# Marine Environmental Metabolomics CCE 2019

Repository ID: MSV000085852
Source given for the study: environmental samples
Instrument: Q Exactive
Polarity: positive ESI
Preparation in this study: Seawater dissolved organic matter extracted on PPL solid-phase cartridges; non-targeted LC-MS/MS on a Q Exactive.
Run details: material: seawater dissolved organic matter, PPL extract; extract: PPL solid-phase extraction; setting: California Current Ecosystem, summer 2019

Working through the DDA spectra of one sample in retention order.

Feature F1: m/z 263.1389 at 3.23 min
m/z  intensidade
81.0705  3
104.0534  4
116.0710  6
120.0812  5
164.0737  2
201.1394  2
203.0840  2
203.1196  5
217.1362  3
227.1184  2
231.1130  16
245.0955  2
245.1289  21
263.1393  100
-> The ion is C14H19N2O3+.
Annotated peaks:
  m/z 81.0705 C6H9+ loss of C8H10N2O3
  m/z 116.0710 C5H10NO2+ loss of C9H9NO
  m/z 120.0812 C8H10N+ loss of C6H9NO3
  m/z 201.1394 C13H17N2+ loss of CH2O3
  m/z 227.1184 C14H15N2O+ loss of 2 H2O
  m/z 231.1130 C13H15N2O2+ loss of CH4O
  m/z 245.1289 C14H17N2O2+ loss of H2O
  m/z 263.1393 precursor

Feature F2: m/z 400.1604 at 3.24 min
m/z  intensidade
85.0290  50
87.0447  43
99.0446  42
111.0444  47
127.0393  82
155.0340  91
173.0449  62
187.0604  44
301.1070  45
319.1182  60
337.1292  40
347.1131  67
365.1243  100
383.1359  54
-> The ion is C18H26NO9+.
Annotated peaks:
  m/z 85.0290 C4H5O2+
  m/z 87.0447 C4H7O2+
  m/z 99.0446 C5H7O2+
  m/z 111.0444 C6H7O2+
  m/z 127.0393 C6H7O3+
  m/z 155.0340 C7H7O4+
  m/z 173.0449 C7H9O5+
  m/z 187.0604 C8H11O5+
  m/z 301.1070 C17H17O5+ loss of CH9NO4
  m/z 319.1182 C17H19O6+ loss of CH7NO3
  m/z 337.1292 C17H21O7+ loss of CH5NO2
  m/z 347.1131 C18H19O7+ loss of 2 H2O + NH3
  m/z 365.1243 C18H21O8+ loss of H2O + NH3
  m/z 383.1359 C18H23O9+ loss of NH3

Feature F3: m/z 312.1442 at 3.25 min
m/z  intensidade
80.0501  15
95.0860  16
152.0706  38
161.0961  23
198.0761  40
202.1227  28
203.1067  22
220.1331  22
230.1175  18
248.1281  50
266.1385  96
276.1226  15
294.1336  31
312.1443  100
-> Putatively 3-Pyrrolidineacetic acid, 2-carboxy-4-[(1Z,3E,5R)-5-carboxy-1-methyl-1,3-hexadien-1-yl]-, (2S,3S,4S)- (C15H21NO6, [M+H]+): CC(=CC=CC(C)C(=O)O)C1CNC(C(=O)O)C1CC(=O)O. Class: Organic acids and derivatives > Carboxylic acids and derivatives.
Annotated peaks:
  m/z 80.0501 C5H6N+
  m/z 95.0860 C7H11+
  m/z 152.0706 C8H10NO2+ loss of C7H12O4
  m/z 161.0961 C11H13O+ loss of C4H9NO5
  m/z 198.0761 C9H12NO4+ loss of C6H10O2
  m/z 202.1227 C13H16NO+ loss of C2H6O5
  m/z 203.1067 C13H15O2+ loss of C2H7NO4
  m/z 220.1331 C13H18NO2+ loss of C2H4O4
  m/z 230.1175 C14H16NO2+ loss of CH6O4
  m/z 248.1281 C14H18NO3+ loss of CH2O2 + H2O
  m/z 266.1385 C14H20NO4+ loss of CH2O2
  m/z 294.1336 C15H20NO5+ loss of H2O
  m/z 312.1443 precursor

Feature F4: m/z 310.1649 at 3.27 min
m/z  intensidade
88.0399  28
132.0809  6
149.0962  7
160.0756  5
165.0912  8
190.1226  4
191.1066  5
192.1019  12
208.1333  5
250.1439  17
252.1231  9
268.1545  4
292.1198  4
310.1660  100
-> The ion is C16H24NO5+.
Annotated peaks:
  m/z 88.0399 C3H6NO2+
  m/z 132.0809 C9H10N+ loss of C7H14O5
  m/z 149.0962 C10H13O+ loss of C6H11NO4
  m/z 160.0756 C10H10NO+ loss of C6H14O4
  m/z 165.0912 C10H13O2+ loss of C6H11NO3
  m/z 190.1226 C12H16NO+ loss of C4H8O4
  m/z 191.1066 C12H15O2+ loss of C4H9NO3
  m/z 192.1019 C11H14NO2+ loss of C5H10O3
  m/z 208.1333 C12H18NO2+ loss of C4H6O3
  m/z 250.1439 C14H20NO3+ loss of C2H4O2
  m/z 252.1231 C13H18NO4+ loss of C3H6O
  m/z 268.1545 C14H22NO4+ loss of C2H2O
  m/z 310.1660 precursor

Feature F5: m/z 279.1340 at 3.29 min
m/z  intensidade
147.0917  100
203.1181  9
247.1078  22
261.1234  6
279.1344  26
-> The ion is C14H19N2O4+. Likely class: Nucleoside and nucleotide analogues.
Annotated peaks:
  m/z 147.0917 C9H11N2+ loss of C5H8O4
  m/z 203.1181 C12H15N2O+ loss of C2H4O3
  m/z 247.1078 C13H15N2O3+ loss of CH4O
  m/z 261.1234 C14H17N2O3+ loss of H2O
  m/z 279.1344 precursor

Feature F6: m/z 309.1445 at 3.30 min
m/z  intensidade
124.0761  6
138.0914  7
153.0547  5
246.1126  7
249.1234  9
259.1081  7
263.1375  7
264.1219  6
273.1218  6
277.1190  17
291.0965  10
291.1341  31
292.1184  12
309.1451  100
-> The ion is C15H21N2O5+.
Annotated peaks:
  m/z 124.0761 C7H10NO+ loss of C8H11NO4
  m/z 138.0914 C8H12NO+ loss of C7H9NO4
  m/z 153.0547 C8H9O3+ loss of C7H12N2O2
  m/z 246.1126 C14H16NO3+ loss of CH5NO2
  m/z 249.1234 C13H17N2O3+ loss of C2H4O2
  m/z 259.1081 C14H15N2O3+ loss of CH6O2
  m/z 277.1190 C14H17N2O4+ loss of CH4O
  m/z 291.1341 C15H19N2O4+ loss of H2O
  m/z 292.1184 C15H18NO5+ loss of NH3
  m/z 309.1451 precursor

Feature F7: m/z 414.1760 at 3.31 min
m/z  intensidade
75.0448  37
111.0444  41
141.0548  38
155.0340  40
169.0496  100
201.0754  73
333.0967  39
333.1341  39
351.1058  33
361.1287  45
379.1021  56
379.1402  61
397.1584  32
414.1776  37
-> Likely formula C19H24O9 ([M+NH4]+, ion C19H28NO9+).
Annotated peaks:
  m/z 75.0448 C3H7O2+
  m/z 111.0444 C6H7O2+
  m/z 141.0548 C7H9O3+
  m/z 155.0340 C7H7O4+
  m/z 169.0496 C8H9O4+
  m/z 201.0754 C9H13O5+
  m/z 333.1341 C18H21O6+ loss of CH7NO3
  m/z 361.1287 C19H21O7+ loss of 2 H2O + NH3
  m/z 379.1402 C19H23O8+ loss of H2O + NH3
  m/z 414.1776 precursor

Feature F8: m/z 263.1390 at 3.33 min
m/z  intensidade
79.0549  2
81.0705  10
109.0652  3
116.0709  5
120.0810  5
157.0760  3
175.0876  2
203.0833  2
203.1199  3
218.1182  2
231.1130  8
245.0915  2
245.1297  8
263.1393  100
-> The ion is C14H19N2O3+.
Annotated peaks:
  m/z 79.0549 C6H7+ loss of C8H12N2O3
  m/z 81.0705 C6H9+ loss of C8H10N2O3
  m/z 109.0652 C7H9O+ loss of C7H10N2O2
  m/z 116.0709 C5H10NO2+ loss of C9H9NO
  m/z 120.0810 C8H10N+ loss of C6H9NO3
  m/z 157.0760 C10H9N2+ loss of C4H10O3
  m/z 175.0876 C10H11N2O+ loss of C4H8O2
  m/z 218.1182 C13H16NO2+ loss of CH3NO
  m/z 231.1130 C13H15N2O2+ loss of CH4O
  m/z 245.1297 C14H17N2O2+ loss of H2O
  m/z 263.1393 precursor

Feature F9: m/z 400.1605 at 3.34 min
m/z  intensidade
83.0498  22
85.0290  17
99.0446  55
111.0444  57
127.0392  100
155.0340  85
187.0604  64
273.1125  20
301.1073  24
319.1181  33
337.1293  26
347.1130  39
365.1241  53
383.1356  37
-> The ion is C18H26NO9+.
Annotated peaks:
  m/z 83.0498 C5H7O+
  m/z 85.0290 C4H5O2+
  m/z 99.0446 C5H7O2+
  m/z 111.0444 C6H7O2+
  m/z 127.0392 C6H7O3+
  m/z 155.0340 C7H7O4+
  m/z 187.0604 C8H11O5+
  m/z 273.1125 C16H17O4+ loss of C2H9NO5
  m/z 301.1073 C17H17O5+ loss of CH9NO4
  m/z 319.1181 C17H19O6+ loss of CH7NO3
  m/z 337.1293 C17H21O7+ loss of CH5NO2
  m/z 347.1130 C18H19O7+ loss of 2 H2O + NH3
  m/z 365.1241 C18H21O8+ loss of H2O + NH3
  m/z 383.1356 C18H23O9+ loss of NH3

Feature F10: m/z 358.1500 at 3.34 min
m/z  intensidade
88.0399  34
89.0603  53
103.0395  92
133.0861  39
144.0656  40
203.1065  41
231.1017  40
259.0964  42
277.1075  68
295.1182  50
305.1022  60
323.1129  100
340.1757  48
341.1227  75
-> The ion is C16H24NO8+.
Annotated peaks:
  m/z 89.0603 C4H9O2+
  m/z 103.0395 C4H7O3+
  m/z 133.0861 C6H13O3+
  m/z 203.1065 C13H15O2+ loss of C3H9NO6
  m/z 231.1017 C14H15O3+ loss of C2H9NO5
  m/z 259.0964 C15H15O4+ loss of CH9NO4
  m/z 277.1075 C15H17O5+ loss of CH7NO3
  m/z 295.1182 C15H19O6+ loss of CH5NO2
  m/z 305.1022 C16H17O6+ loss of 2 H2O + NH3
  m/z 323.1129 C16H19O7+ loss of H2O + NH3

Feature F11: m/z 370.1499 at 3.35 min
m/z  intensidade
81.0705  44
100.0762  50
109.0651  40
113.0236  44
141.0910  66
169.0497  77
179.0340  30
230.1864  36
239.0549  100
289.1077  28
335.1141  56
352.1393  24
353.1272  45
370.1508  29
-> The ion is C17H24NO8+.
Annotated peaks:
  m/z 81.0705 C6H9+
  m/z 109.0651 C7H9O+
  m/z 113.0236 C5H5O3+
  m/z 141.0910 C8H13O2+
  m/z 169.0497 C8H9O4+
  m/z 179.0340 C9H7O4+ loss of C8H17NO4
  m/z 239.0549 C11H11O6+ loss of C6H13NO2
  m/z 289.1077 C16H17O5+ loss of CH7NO3
  m/z 335.1141 C17H19O7+ loss of H2O + NH3
  m/z 352.1393 C17H22NO7+ loss of H2O
  m/z 370.1508 precursor

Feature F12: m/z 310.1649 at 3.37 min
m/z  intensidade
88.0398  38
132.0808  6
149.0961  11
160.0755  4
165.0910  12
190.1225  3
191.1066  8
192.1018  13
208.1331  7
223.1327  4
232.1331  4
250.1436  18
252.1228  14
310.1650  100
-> The ion is C16H24NO5+.
Annotated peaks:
  m/z 88.0398 C3H6NO2+
  m/z 132.0808 C9H10N+ loss of C7H14O5
  m/z 149.0961 C10H13O+ loss of C6H11NO4
  m/z 160.0755 C10H10NO+ loss of C6H14O4
  m/z 165.0910 C10H13O2+ loss of C6H11NO3
  m/z 190.1225 C12H16NO+ loss of C4H8O4
  m/z 191.1066 C12H15O2+ loss of C4H9NO3
  m/z 192.1018 C11H14NO2+ loss of C5H10O3
  m/z 208.1331 C12H18NO2+ loss of C4H6O3
  m/z 223.1327 C13H19O3+ loss of C3H5NO2
  m/z 232.1331 C14H18NO2+ loss of C2H6O3
  m/z 250.1436 C14H20NO3+ loss of C2H4O2
  m/z 252.1228 C13H18NO4+ loss of C3H6O
  m/z 310.1650 precursor

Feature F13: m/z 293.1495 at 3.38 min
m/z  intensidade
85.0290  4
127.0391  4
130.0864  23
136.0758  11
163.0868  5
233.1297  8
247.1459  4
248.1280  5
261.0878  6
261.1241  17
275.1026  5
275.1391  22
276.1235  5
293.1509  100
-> The ion is C15H21N2O4+.
Annotated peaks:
  m/z 85.0290 C4H5O2+
  m/z 127.0391 C6H7O3+ loss of C9H14N2O
  m/z 130.0864 C6H12NO2+ loss of C9H9NO2
  m/z 136.0758 C8H10NO+ loss of C7H11NO3
  m/z 163.0868 C9H11N2O+ loss of C6H10O3
  m/z 233.1297 C13H17N2O2+ loss of C2H4O2
  m/z 248.1280 C14H18NO3+ loss of CH3NO
  m/z 261.1241 C14H17N2O3+ loss of CH4O
  m/z 275.1391 C15H19N2O3+ loss of H2O
  m/z 276.1235 C15H18NO4+ loss of NH3
  m/z 293.1509 precursor

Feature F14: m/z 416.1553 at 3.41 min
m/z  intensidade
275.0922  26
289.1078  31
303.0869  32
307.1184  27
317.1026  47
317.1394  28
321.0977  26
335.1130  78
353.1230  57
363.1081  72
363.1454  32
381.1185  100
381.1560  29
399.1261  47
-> Likely formula C18H22O10 ([M+NH4]+, ion C18H26NO10+).
Annotated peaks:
  m/z 275.0922 C15H15O5+ loss of C3H11NO5
  m/z 289.1078 C16H17O5+ loss of C2H9NO5
  m/z 303.0869 C16H15O6+ loss of C2H11NO4
  m/z 307.1184 C16H19O6+ loss of C2H7NO4
  m/z 317.1026 C17H17O6+ loss of CH9NO4
  m/z 321.0977 C16H17O7+ loss of C2H9NO3
  m/z 335.1130 C17H19O7+ loss of CH7NO3
  m/z 353.1230 C17H21O8+ loss of CH5NO2
  m/z 363.1081 C18H19O8+ loss of 2 H2O + NH3
  m/z 381.1185 C18H21O9+ loss of H2O + NH3

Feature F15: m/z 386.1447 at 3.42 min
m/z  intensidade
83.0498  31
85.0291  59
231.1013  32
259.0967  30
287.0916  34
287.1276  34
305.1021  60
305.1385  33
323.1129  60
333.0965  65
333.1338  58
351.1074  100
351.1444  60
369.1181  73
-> Likely formula C17H20O9 ([M+NH4]+, ion C17H24NO9+).
Annotated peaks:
  m/z 83.0498 C5H7O+
  m/z 85.0291 C4H5O2+
  m/z 231.1013 C14H15O3+ loss of C3H9NO6
  m/z 259.0967 C15H15O4+ loss of C2H9NO5
  m/z 287.0916 C16H15O5+ loss of CH9NO4
  m/z 305.1021 C16H17O6+ loss of CH7NO3
  m/z 323.1129 C16H19O7+ loss of CH5NO2
  m/z 351.1074 C17H19O8+ loss of H2O + NH3
  m/z 369.1181 C17H21O9+ loss of NH3

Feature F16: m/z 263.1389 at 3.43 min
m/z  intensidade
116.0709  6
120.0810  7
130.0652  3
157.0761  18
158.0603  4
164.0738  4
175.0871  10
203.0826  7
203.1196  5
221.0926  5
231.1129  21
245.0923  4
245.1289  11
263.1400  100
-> Best ion formula, uncertain: C14H19N2O3+.
Annotated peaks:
  m/z 116.0709 C5H10NO2+ loss of C9H9NO
  m/z 120.0810 C8H10N+ loss of C6H9NO3
  m/z 130.0652 C9H8N+ loss of C5H11NO3
  m/z 157.0761 C10H9N2+ loss of C4H10O3
  m/z 158.0603 C10H8NO+ loss of C4H11NO2
  m/z 175.0871 C10H11N2O+ loss of C4H8O2
  m/z 203.0826 C11H11N2O2+ loss of C3H8O
  m/z 221.0926 C11H13N2O3+ loss of C3H6
  m/z 231.1129 C13H15N2O2+ loss of CH4O
  m/z 245.1289 C14H17N2O2+ loss of H2O
  m/z 263.1400 precursor

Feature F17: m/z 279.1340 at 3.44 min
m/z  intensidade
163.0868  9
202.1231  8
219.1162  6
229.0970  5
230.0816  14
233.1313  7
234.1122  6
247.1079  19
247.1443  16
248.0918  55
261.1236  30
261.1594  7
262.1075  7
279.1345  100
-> The ion is C14H19N2O4+.
Annotated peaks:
  m/z 163.0868 C9H11N2O+ loss of C5H8O3
  m/z 202.1231 C13H16NO+ loss of CH3NO3
  m/z 229.0970 C13H13N2O2+ loss of CH6O2
  m/z 230.0816 C13H12NO3+ loss of CH7NO
  m/z 234.1122 C13H16NO3+ loss of CH3NO
  m/z 247.1079 C13H15N2O3+ loss of CH4O
  m/z 248.0918 C13H14NO4+ loss of CH5N
  m/z 261.1236 C14H17N2O3+ loss of H2O
  m/z 262.1075 C14H16NO4+ loss of NH3
  m/z 279.1345 precursor

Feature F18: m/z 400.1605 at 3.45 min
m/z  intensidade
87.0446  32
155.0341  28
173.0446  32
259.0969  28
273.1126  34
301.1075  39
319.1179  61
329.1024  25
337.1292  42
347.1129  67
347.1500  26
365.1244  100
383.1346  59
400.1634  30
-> The ion is C18H26NO9+.
Annotated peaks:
  m/z 87.0446 C4H7O2+
  m/z 155.0341 C7H7O4+
  m/z 173.0446 C7H9O5+
  m/z 259.0969 C15H15O4+ loss of C3H11NO5
  m/z 273.1126 C16H17O4+ loss of C2H9NO5
  m/z 301.1075 C17H17O5+ loss of CH9NO4
  m/z 319.1179 C17H19O6+ loss of CH7NO3
  m/z 329.1024 C18H17O6+ loss of H9NO3
  m/z 337.1292 C17H21O7+ loss of CH5NO2
  m/z 347.1129 C18H19O7+ loss of 2 H2O + NH3
  m/z 365.1244 C18H21O8+ loss of H2O + NH3
  m/z 383.1346 C18H23O9+ loss of NH3
  m/z 400.1634 precursor

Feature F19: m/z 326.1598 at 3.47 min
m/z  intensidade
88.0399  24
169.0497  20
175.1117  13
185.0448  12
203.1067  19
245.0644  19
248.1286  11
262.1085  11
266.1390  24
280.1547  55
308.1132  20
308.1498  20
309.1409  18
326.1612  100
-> Likely formula C16H23NO6 ([M+H]+, ion C16H24NO6+).
Annotated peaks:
  m/z 88.0399 C3H6NO2+
  m/z 169.0497 C8H9O4+ loss of C8H15NO2
  m/z 175.1117 C12H15O+ loss of C4H9NO5
  m/z 185.0448 C8H9O5+ loss of C8H15NO
  m/z 203.1067 C13H15O2+ loss of C3H9NO4
  m/z 248.1286 C14H18NO3+ loss of C2H6O3
  m/z 262.1085 C14H16NO4+ loss of C2H8O2
  m/z 266.1390 C14H20NO4+ loss of C2H4O2
  m/z 280.1547 C15H22NO4+ loss of CH2O2
  m/z 308.1498 C16H22NO5+ loss of H2O
  m/z 326.1612 precursor

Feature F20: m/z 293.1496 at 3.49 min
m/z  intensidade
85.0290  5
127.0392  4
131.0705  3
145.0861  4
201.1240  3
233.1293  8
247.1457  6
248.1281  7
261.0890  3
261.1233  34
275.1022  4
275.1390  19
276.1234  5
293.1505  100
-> The ion is C15H21N2O4+.
Annotated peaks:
  m/z 85.0290 C4H5O2+
  m/z 127.0392 C6H7O3+ loss of C9H14N2O
  m/z 131.0705 C6H11O3+ loss of C9H10N2O
  m/z 201.1240 C9H17N2O3+ loss of C6H4O
  m/z 233.1293 C13H17N2O2+ loss of C2H4O2
  m/z 247.1457 C14H19N2O2+ loss of CH2O2
  m/z 248.1281 C14H18NO3+ loss of CH3NO
  m/z 261.1233 C14H17N2O3+ loss of CH4O
  m/z 275.1390 C15H19N2O3+ loss of H2O
  m/z 276.1234 C15H18NO4+ loss of NH3
  m/z 293.1505 precursor
